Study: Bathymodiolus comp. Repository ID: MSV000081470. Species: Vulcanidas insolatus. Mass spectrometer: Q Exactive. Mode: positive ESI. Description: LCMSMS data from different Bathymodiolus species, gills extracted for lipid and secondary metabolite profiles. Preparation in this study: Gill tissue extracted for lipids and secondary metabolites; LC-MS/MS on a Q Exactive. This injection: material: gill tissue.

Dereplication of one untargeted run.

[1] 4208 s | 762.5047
57.0706 73 C4H9+
59.0499 185 C3H7O+
69.0705 58 C5H9+
71.0861 60 C5H11+
81.0705 86 C6H9+
86.0970 114 C5H12N+
90.9771 92
95.0860 97 C7H11+
120.9664 730
146.9822 98 C2H5NaO4P+
164.0082 791 C2H8NNaO4P+
184.0733 999
185.0770 160
341.3053 203 C21H41O3+
435.1892 68
599.5040 214
621.4856 900 C39H66NaO4+
622.4871 149
Assignment: Composition C41H74NNaO8P+; not identified further. Likely class: Glycerophospholipids. Confidence 0.93.

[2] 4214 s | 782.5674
57.0342 29
57.0708 26
59.0499 111 C3H7O+
81.0703 37
83.0860 32
86.0970 256 C5H12N+
90.9771 82
95.0859 40
97.1015 28
146.9818 522 C2H5NaO4P+
184.0734 999
288.9220 37
577.5175 106 C35H70NaO4+
599.5022 142 C37H68NaO4+
Assignment: Composition C42H82NNaO8P+; not identified further. Likely class: Glycerophospholipids. Confidence 0.95.

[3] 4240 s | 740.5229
57.0707 466 C4H9+
59.0499 437 C3H7O+
71.0863 482 C5H11+
79.0549 215 C6H7+
81.0704 396 C6H9+
85.1017 328 C6H13+
86.0971 274 C5H12N+
90.9771 430
91.0547 264 C7H7+
95.0860 447 C7H11+
109.1017 241 C8H13+
119.0859 263 C9H11+
146.9822 267
175.1484 206 C13H19+
184.0739 380 C5H15NO4P+
226.9514 205
341.3053 999 C21H41O3+
599.5038 372 C39H67O4+
Assignment: Composition C41H75NO8P+; not identified further. Likely class: Glycerophospholipids. Confidence 0.95.

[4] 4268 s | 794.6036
57.0344 162 C3H5O+
57.0708 318 C4H9+
69.0706 220 C5H9+
71.0863 278 C5H11+
81.0706 81 C6H9+
83.0861 227 C6H11+
85.1017 204 C6H13+
86.0970 576 C5H12N+
95.0860 65 C7H11+
97.1017 209 C7H13+
111.1171 118 C8H15+
146.9818 999 C2H5NaO4P+
184.0734 430
589.5561 254
590.5601 56
611.5373 283
735.5293 258
736.5307 59
Assignment: Formula only (level 4): C44H86NO7P, [M+Na]+.

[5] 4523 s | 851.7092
69.0704 160 C5H9+
80.9484 119
81.0703 148 C6H9+
83.0862 146 C6H11+
90.9770 465
95.0860 163 C7H11+
121.1014 217 C9H13+
146.9819 165
158.9639 300
184.0739 156 C9H12O4+•
216.9232 193
226.9517 415
547.4717 464 C33H64NaO4+
569.4542 370 C35H62NaO4+
575.5015 579 C35H68NaO4+
576.5068 121
597.4861 583 C37H66NaO4+
851.7098 999 C53H96NaO6+ precursor
Assignment: C53H96NaO6+; most likely C53H96O6 as [M+Na]+. No structure assigned. Confidence 0.94.
